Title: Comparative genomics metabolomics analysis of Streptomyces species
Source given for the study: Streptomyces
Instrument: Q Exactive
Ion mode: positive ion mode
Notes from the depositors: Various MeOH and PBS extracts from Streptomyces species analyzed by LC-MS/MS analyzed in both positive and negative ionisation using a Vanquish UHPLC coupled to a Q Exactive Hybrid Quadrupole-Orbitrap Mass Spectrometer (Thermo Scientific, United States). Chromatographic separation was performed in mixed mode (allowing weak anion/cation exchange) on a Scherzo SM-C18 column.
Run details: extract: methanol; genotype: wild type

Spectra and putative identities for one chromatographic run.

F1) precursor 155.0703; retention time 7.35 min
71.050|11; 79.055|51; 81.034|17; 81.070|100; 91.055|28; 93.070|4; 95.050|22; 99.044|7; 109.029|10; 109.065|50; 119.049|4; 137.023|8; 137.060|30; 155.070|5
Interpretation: The ion is C8H11O3+.
Assigned peaks: 155.070 precursor | 137.060 C8H9O2+ (loss of H2O) | 119.049 C8H7O+ (loss of 2 H2O) | 109.065 C7H9O+ (loss of CH2O2) | 109.029 C6H5O2+ (loss of C2H6O) | 99.044 C5H7O2+ (loss of C3H4O) | 95.050 C6H7O+ (loss of C2H4O2) | 93.070 C7H9+ (loss of CH2O3) | 91.055 C7H7+ (loss of CH2O2 + H2O) | 81.070 C6H9+ (loss of C2H2O3) | 81.034 C5H5O+ (loss of C3H6O2) | 79.055 C6H7+ (loss of C2H4O3) | 71.050 C4H7O+ (loss of C4H4O2)

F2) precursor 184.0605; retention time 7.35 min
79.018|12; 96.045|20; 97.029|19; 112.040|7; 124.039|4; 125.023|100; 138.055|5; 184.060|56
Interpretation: The ion is C8H10NO4+. Class: Furans.
Assigned peaks: 184.060 precursor | 138.055 C7H8NO2+ (loss of CH2O2) | 125.023 C6H5O3+ (loss of C2H5NO) | 124.039 C6H6NO2+ (loss of C2H4O2) | 112.040 C5H6NO2+ (loss of C3H4O2) | 97.029 C5H5O2+ (loss of C3H5NO2) | 96.045 C5H6NO+ (loss of C3H4O3) | 79.018 C5H3O+

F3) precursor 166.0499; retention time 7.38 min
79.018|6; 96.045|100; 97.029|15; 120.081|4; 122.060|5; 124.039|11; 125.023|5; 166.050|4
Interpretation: The ion is C8H8NO3+.
Assigned peaks: 166.050 precursor | 125.023 C6H5O3+ (loss of C2H3N) | 124.039 C6H6NO2+ (loss of C2H2O) | 122.060 C7H8NO+ (loss of CO2) | 97.029 C5H5O2+ (loss of C3H3NO) | 96.045 C5H6NO+ (loss of C3H2O2) | 79.018 C5H3O+ (loss of C3H5NO2)

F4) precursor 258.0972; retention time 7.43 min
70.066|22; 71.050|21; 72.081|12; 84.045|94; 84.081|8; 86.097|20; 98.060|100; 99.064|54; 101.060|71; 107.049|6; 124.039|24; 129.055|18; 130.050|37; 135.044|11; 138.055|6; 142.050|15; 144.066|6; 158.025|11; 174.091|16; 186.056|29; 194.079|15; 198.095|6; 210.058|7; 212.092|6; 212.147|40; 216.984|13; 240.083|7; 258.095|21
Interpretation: C11H16NO6+; most likely C11H15NO6 as [M+H]+. No structure assigned.
Assigned peaks: 258.095 precursor | 212.092 C10H14NO4+ (loss of CH2O2) | 186.056 C11H8NO2+ (loss of H8O4) | 144.066 C6H10NO3+ | 142.050 C6H8NO3+ | 138.055 C7H8NO2+ | 135.044 C8H7O2+ | 130.050 C5H8NO3+ | 129.055 C6H9O3+ | 124.039 C6H6NO2+ | 107.049 C7H7O+ | 101.060 C5H9O2+ | 98.060 C5H8NO+ | 86.097 C5H12N+ | 84.081 C5H10N+ | 84.045 C4H6NO+ | 72.081 C4H10N+ | 71.050 C4H7O+ | 70.066 C4H8N+

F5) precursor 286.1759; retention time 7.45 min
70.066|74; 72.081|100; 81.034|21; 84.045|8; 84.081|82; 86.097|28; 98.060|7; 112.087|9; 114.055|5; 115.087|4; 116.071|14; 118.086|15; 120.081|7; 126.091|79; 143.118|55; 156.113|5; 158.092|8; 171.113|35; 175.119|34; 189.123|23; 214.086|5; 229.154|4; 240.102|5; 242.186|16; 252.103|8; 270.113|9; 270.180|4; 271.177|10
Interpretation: C13H24N3O4+; most likely C13H23N3O4 as [M+H]+. No structure assigned. Class: Carboxylic acids and derivatives.
Assigned peaks: 242.186 C12H24N3O2+ (loss of CO2) | 229.154 C11H21N2O3+ (loss of C2H3NO) | 189.123 C8H17N2O3+ (loss of C5H7NO) | 171.113 C8H15N2O2+ | 158.092 C6H12N3O2+ | 156.113 C7H14N3O+ | 143.118 C7H15N2O+ | 126.091 C7H12NO+ | 120.081 C8H10N+ | 118.086 C5H12NO2+ | 116.071 C5H10NO2+ | 115.087 C5H11N2O+ | 114.055 C5H8NO2+ | 112.087 C5H10N3+ | 98.060 C5H8NO+ | 86.097 C5H12N+ | 84.081 C5H10N+ | 84.045 C4H6NO+ | 81.034 C5H5O+ | 72.081 C4H10N+ | 70.066 C4H8N+

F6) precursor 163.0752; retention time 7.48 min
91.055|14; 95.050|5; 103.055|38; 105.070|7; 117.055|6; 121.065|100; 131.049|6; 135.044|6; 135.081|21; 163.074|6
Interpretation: The ion is C10H11O2+.
Assigned peaks: 163.074 precursor | 135.081 C9H11O+ (loss of CO) | 135.044 C8H7O2+ (loss of C2H4) | 131.049 C9H7O+ (loss of CH4O) | 121.065 C8H9O+ (loss of C2H2O) | 105.070 C8H9+ (loss of C2H2O2) | 103.055 C8H7+ (loss of C2H4O2) | 95.050 C6H7O+ (loss of C4H4O) | 91.055 C7H7+ (loss of C3H4O2)

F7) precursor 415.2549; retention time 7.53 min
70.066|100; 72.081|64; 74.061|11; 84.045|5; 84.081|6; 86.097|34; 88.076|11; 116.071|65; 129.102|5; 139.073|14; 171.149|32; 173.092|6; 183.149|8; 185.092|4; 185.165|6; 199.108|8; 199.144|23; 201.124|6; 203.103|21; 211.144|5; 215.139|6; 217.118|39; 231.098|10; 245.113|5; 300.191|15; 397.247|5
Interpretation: C19H35N4O6+; most likely C19H34N4O6 as [M+H]+. No structure assigned.
Assigned peaks: 300.191 C14H26N3O4+ | 245.113 C10H17N2O5+ | 231.098 C9H15N2O5+ | 217.118 C9H17N2O4+ | 215.139 C10H19N2O3+ | 211.144 C11H19N2O2+ | 203.103 C8H15N2O4+ | 201.124 C9H17N2O3+ | 199.144 C10H19N2O2+ | 199.108 C9H15N2O3+ | 185.165 C10H21N2O+ | 185.092 C8H13N2O3+ | 183.149 C10H19N2O+ | 173.092 C7H13N2O3+ | 171.149 C9H19N2O+ | 129.102 C6H13N2O+ | 116.071 C5H10NO2+ | 88.076 C4H10NO+ | 86.097 C5H12N+ | 84.081 C5H10N+ | 84.045 C4H6NO+ | 74.061 C3H8NO+ | 72.081 C4H10N+ | 70.066 C4H8N+

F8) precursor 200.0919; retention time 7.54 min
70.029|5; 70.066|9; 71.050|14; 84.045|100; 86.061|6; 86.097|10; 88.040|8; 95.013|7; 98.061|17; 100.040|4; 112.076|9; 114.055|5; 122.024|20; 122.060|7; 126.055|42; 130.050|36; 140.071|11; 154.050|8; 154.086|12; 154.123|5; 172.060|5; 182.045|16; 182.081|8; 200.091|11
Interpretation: C9H14NO4+; most likely C9H13NO4 as [M+H]+. No structure assigned.
Assigned peaks: 200.091 precursor | 182.081 C9H12NO3+ (loss of H2O) | 172.060 C7H10NO4+ (loss of C2H4) | 154.086 C8H12NO2+ (loss of CH2O2) | 154.050 C7H8NO3+ (loss of C2H6O) | 140.071 C7H10NO2+ (loss of C2H4O2) | 130.050 C5H8NO3+ (loss of C4H6O) | 126.055 C6H8NO2+ (loss of C3H6O2) | 122.060 C7H8NO+ (loss of C2H6O3) | 122.024 C6H4NO2+ (loss of C3H10O2) | 114.055 C5H8NO2+ (loss of C4H6O2) | 112.076 C6H10NO+ (loss of C3H4O3) | 100.040 C4H6NO2+ | 98.061 C5H8NO+ | 95.013 C5H3O2+ | 88.040 C3H6NO2+ | 86.097 C5H12N+ | 86.061 C4H8NO+ | 84.045 C4H6NO+ | 71.050 C4H7O+ | 70.066 C4H8N+ | 70.029 C3H4NO+

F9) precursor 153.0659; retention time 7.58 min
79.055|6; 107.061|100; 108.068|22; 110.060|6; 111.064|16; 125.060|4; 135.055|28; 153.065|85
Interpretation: The ion is C7H9N2O2+.
Assigned peaks: 153.065 precursor | 135.055 C7H7N2O+ (loss of H2O) | 110.060 C6H8NO+ (loss of HNCO) | 108.068 C6H8N2+• | 107.061 C6H7N2+ (loss of CH2O2) | 79.055 C6H7+ (loss of CH2N2O2)

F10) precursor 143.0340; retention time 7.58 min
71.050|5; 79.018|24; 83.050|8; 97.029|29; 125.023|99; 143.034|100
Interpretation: C6H7O4+; most likely C6H6O4 as [M+H]+. No structure assigned.
Possible structures for C6H6O4 [M+H]+ (probability): 5-hydroxymethyl-2-furancarboxylic acid, O=C(O)c1ccc(CO)o1 (0.17) | cis,cis-muconic acid, O=C(O)C=CC=CC(=O)O (0.09) | other (0.74)
Assigned peaks: 143.034 precursor | 125.023 C6H5O3+ (loss of H2O) | 97.029 C5H5O2+ (loss of CH2O2) | 79.018 C5H3O+ (loss of CH2O2 + H2O) | 71.050 C4H7O+ (loss of C2O3)

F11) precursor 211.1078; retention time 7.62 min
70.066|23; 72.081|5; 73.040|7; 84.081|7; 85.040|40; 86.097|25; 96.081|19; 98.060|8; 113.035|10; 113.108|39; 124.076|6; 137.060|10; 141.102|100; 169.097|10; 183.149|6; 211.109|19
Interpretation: The ion is C10H15N2O3+. Class: Carboxylic acids and derivatives.
Assigned peaks: 211.109 precursor | 169.097 C8H13N2O2+ (loss of C2H2O) | 141.102 C7H13N2O+ (loss of C3H2O2) | 137.060 C8H9O2+ (loss of C2H6N2O) | 124.076 C7H10NO+ (loss of C3H5NO2) | 113.108 C6H13N2+ (loss of C4H2O3) | 113.035 C4H5N2O2+ (loss of C6H10O) | 98.060 C5H8NO+ | 96.081 C6H10N+ | 86.097 C5H12N+ | 85.040 C3H5N2O+ | 84.081 C5H10N+ | 73.040 C2H5N2O+ | 72.081 C4H10N+ | 70.066 C4H8N+

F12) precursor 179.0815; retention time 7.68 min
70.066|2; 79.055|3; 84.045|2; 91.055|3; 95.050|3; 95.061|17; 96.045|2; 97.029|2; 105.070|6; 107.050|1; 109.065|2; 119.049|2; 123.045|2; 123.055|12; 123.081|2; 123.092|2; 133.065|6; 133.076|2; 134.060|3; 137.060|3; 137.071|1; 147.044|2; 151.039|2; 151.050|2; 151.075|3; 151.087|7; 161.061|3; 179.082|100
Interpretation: The ion is C9H11N2O2+.
Assigned peaks: 179.082 precursor | 151.087 C8H11N2O+ (loss of CO) | 151.050 C7H7N2O2+ (loss of C2H4) | 137.071 C7H9N2O+ (loss of C2H2O) | 137.060 C8H9O2+ (loss of CH2N2) | 134.060 C8H8NO+ (loss of CH3NO) | 133.076 C8H9N2+ (loss of CH2O2) | 123.092 C7H11N2+ (loss of C2O2) | 123.081 C8H11O+ (loss of CN2O) | 123.055 C6H7N2O+ (loss of C3H4O) | 123.045 C7H7O2+ (loss of C2H4N2) | 119.049 C8H7O+ (loss of CH4N2O) | 109.065 C7H9O+ (loss of C2H2N2O) | 107.050 C7H7O+ (loss of C2H4N2O) | 105.070 C8H9+ (loss of CH2N2O2) | 97.029 C5H5O2+ (loss of C4H6N2) | 96.045 C5H6NO+ (loss of C4H5NO) | 95.061 C5H7N2+ (loss of C4H4O2) | 95.050 C6H7O+ (loss of C3H4N2O) | 91.055 C7H7+ (loss of C2H4N2O2) | 84.045 C4H6NO+ (loss of C5H5NO) | 79.055 C6H7+ | 70.066 C4H8N+

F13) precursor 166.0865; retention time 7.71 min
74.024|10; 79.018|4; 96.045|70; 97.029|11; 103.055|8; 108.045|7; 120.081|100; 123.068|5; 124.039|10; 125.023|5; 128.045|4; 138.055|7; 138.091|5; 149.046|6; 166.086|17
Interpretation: C9H12NO2+; most likely C9H11NO2 as [M+H]+. No structure assigned.
Possible structures for C9H11NO2 [M+H]+ (probability): Phenylalanine, NC(Cc1ccccc1)C(=O)O (0.44) | other (0.56)
Assigned peaks: 166.086 precursor | 138.091 C8H12NO+ (loss of CO) | 138.055 C7H8NO2+ (loss of C2H4) | 124.039 C6H6NO2+ (loss of C3H6) | 120.081 C8H10N+ (loss of CH2O2) | 108.045 C6H6NO+ (loss of C3H6O) | 103.055 C8H7+ (loss of CH5NO2) | 97.029 C5H5O2+ (loss of C4H7N) | 96.045 C5H6NO+ (loss of C4H6O) | 79.018 C5H3O+ (loss of C4H9NO) | 74.024 C2H4NO2+ (loss of C7H8)

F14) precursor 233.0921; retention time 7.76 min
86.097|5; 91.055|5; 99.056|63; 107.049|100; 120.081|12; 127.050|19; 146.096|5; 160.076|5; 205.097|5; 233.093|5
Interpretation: The ion is C12H13N2O3+.
Assigned peaks: 233.093 precursor | 205.097 C11H13N2O2+ (loss of CO) | 160.076 C10H10NO+ (loss of C2H3NO2) | 146.096 C10H12N+ (loss of C2HNO3) | 127.050 C5H7N2O2+ | 120.081 C8H10N+ | 107.049 C7H7O+ | 99.056 C4H7N2O+ | 91.055 C7H7+

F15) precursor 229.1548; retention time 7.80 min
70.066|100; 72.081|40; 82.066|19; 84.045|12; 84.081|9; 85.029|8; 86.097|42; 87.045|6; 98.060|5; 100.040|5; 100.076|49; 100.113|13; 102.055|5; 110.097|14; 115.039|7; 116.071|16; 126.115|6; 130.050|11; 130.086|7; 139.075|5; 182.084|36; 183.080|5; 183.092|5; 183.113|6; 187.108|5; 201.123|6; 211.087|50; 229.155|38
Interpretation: C11H21N2O3+; most likely C11H20N2O3 as [M+H]+. No structure assigned. Class: Carboxylic acids and derivatives.
Assigned peaks: 229.155 precursor | 201.123 C9H17N2O3+ (loss of C2H4) | 187.108 C8H15N2O3+ (loss of C3H6) | 183.113 C9H15N2O2+ (loss of C2H6O) | 139.075 C8H11O2+ (loss of C3H10N2O) | 130.086 C6H12NO2+ (loss of C5H9NO) | 130.050 C5H8NO3+ (loss of C6H13N) | 116.071 C5H10NO2+ | 115.039 C5H7O3+ | 110.097 C7H12N+ | 102.055 C4H8NO2+ | 100.113 C6H14N+ | 100.076 C5H10NO+ | 100.040 C4H6NO2+ | 98.060 C5H8NO+ | 87.045 C4H7O2+ | 86.097 C5H12N+ | 85.029 C4H5O2+ | 84.081 C5H10N+ | 84.045 C4H6NO+ | 82.066 C5H8N+ | 72.081 C4H10N+ | 70.066 C4H8N+

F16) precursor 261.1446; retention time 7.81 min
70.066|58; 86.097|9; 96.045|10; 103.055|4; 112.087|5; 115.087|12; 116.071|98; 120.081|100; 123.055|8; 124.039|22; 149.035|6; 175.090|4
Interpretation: The ion is C11H21N2O5+. Class: Carboxylic acids and derivatives.
Assigned peaks: 124.039 C6H6NO2+ | 123.055 C6H7N2O+ | 120.081 C8H10N+ | 116.071 C5H10NO2+ | 115.087 C5H11N2O+ | 103.055 C8H7+ | 96.045 C5H6NO+ | 86.097 C5H12N+ | 70.066 C4H8N+

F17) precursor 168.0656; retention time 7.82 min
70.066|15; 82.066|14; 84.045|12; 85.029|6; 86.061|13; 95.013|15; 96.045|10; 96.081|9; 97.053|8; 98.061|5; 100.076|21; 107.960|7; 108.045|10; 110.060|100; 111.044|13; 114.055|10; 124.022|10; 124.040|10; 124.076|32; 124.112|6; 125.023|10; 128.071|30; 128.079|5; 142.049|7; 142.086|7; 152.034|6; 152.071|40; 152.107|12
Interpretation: The ion is C8H10NO3+.
Assigned peaks: 152.034 C7H6NO3+ (loss of CH4) | 142.049 C6H8NO3+ (loss of C2H2) | 125.023 C6H5O3+ (loss of C2H5N) | 124.076 C7H10NO+ (loss of CO2) | 124.040 C6H6NO2+ (loss of C2H4O) | 114.055 C5H8NO2+ (loss of C3H2O) | 111.044 C6H7O2+ (loss of C2H3NO) | 110.060 C6H8NO+ (loss of C2H2O2) | 108.045 C6H6NO+ (loss of C2H4O2) | 98.061 C5H8NO+ (loss of C3H2O2) | 96.081 C6H10N+ (loss of C2O3) | 96.045 C5H6NO+ (loss of C3H4O2) | 95.013 C5H3O2+ (loss of C3H7NO) | 86.061 C4H8NO+ (loss of C4H2O2) | 85.029 C4H5O2+ (loss of C4H5NO) | 84.045 C4H6NO+ (loss of C4H4O2) | 82.066 C5H8N+ (loss of C3H2O3) | 70.066 C4H8N+ (loss of C4H2O3)

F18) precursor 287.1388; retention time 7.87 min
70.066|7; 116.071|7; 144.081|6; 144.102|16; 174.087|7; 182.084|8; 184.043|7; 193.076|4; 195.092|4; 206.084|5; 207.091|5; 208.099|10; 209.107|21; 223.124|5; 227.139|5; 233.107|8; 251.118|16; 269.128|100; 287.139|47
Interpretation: C16H19N2O3+; most likely C16H18N2O3 as [M+H]+. No structure assigned.
Assigned peaks: 287.139 precursor | 269.128 C16H17N2O2+ (loss of H2O) | 251.118 C16H15N2O+ (loss of 2 H2O) | 233.107 C16H13N2+ (loss of 3 H2O) | 223.124 C15H15N2+ (loss of CH2O2 + H2O) | 209.107 C14H13N2+ (loss of C2H6O3) | 208.099 C14H12N2+• | 207.091 C14H11N2+ (loss of C2H8O3) | 195.092 C13H11N2+ (loss of C3H8O3) | 193.076 C13H9N2+ (loss of C3H10O3) | 144.102 C7H14NO2+ | 144.081 C10H10N+ | 116.071 C5H10NO2+ | 70.066 C4H8N+

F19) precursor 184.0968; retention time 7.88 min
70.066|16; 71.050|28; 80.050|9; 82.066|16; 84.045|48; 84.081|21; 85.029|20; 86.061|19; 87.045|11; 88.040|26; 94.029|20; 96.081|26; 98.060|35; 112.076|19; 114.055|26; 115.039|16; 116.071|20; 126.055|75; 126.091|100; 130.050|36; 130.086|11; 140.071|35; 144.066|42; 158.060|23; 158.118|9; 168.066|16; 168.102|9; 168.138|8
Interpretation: The ion is C9H14NO3+.
Assigned peaks: 168.066 C8H10NO3+ (loss of CH4) | 144.066 C6H10NO3+ (loss of C3H4) | 140.071 C7H10NO2+ (loss of C2H4O) | 130.086 C6H12NO2+ (loss of C3H2O) | 130.050 C5H8NO3+ (loss of C4H6) | 126.091 C7H12NO+ (loss of C2H2O2) | 126.055 C6H8NO2+ (loss of C3H6O) | 116.071 C5H10NO2+ (loss of C4H4O) | 115.039 C5H7O3+ (loss of C4H7N) | 114.055 C5H8NO2+ (loss of C4H6O) | 112.076 C6H10NO+ (loss of C3H4O2) | 98.060 C5H8NO+ (loss of C4H6O2) | 96.081 C6H10N+ (loss of C3H4O3) | 94.029 C5H4NO+ (loss of C4H10O2) | 88.040 C3H6NO2+ (loss of C6H8O) | 87.045 C4H7O2+ (loss of C5H7NO) | 86.061 C4H8NO+ (loss of C5H6O2) | 85.029 C4H5O2+ (loss of C5H9NO) | 84.081 C5H10N+ | 84.045 C4H6NO+ | 82.066 C5H8N+ | 80.050 C5H6N+ | 71.050 C4H7O+ | 70.066 C4H8N+

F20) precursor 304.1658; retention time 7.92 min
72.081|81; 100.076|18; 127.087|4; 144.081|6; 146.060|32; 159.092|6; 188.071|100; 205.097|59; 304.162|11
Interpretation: Putatively Val-trp (C16H21N3O3, [M+H]+): CC(C)C(N)C(=O)NC(Cc1c[nH]c2ccccc12)C(=O)O. Belongs to Organic acids and derivatives > Carboxylic acids and derivatives.
Assigned peaks: 205.097 C11H13N2O2+ (*NC(Cc1c[nH]c2ccccc12)C(=O)O) | 188.071 C11H10NO2+ (*C(Cc1c[nH]c2ccccc12)C(=O)O) | 159.092 C10H11N2+ tryptophan immonium | 146.060 C9H8NO+ | 144.081 C10H10N+ | 127.087 C6H11N2O+ | 72.081 C4H10N+ valine immonium

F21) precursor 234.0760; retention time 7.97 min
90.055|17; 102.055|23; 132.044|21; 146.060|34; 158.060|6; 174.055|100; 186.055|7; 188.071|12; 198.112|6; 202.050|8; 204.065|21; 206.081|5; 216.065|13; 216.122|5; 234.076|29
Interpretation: The ion is C12H12NO4+.
Assigned peaks: 234.076 precursor | 216.065 C12H10NO3+ (loss of H2O) | 206.081 C11H12NO3+ (loss of CO) | 204.065 C11H10NO3+ (loss of CH2O) | 202.050 C11H8NO3+ (loss of CH4O) | 188.071 C11H10NO2+ (loss of CH2O2) | 186.055 C11H8NO2+ (loss of CH4O2) | 174.055 C10H8NO2+ (loss of C2H4O2) | 158.060 C10H8NO+ (loss of C2H4O3) | 146.060 C9H8NO+ (loss of C3H4O3) | 132.044 C8H6NO+ | 102.055 C4H8NO2+

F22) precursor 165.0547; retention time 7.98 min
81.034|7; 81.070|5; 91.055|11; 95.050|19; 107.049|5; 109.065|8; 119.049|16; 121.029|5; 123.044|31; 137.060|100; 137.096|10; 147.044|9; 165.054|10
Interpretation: The ion is C9H9O3+.
Assigned peaks: 165.054 precursor | 147.044 C9H7O2+ (loss of H2O) | 137.060 C8H9O2+ (loss of CO) | 123.044 C7H7O2+ (loss of C2H2O) | 121.029 C7H5O2+ (loss of C2H4O) | 119.049 C8H7O+ (loss of CH2O2) | 109.065 C7H9O+ (loss of C2O2) | 107.049 C7H7O+ (loss of C2H2O2) | 95.050 C6H7O+ (loss of C3H2O2) | 91.055 C7H7+ (loss of C2H2O3) | 81.070 C6H9+ (loss of C3O3) | 81.034 C5H5O+ (loss of C4H4O2)
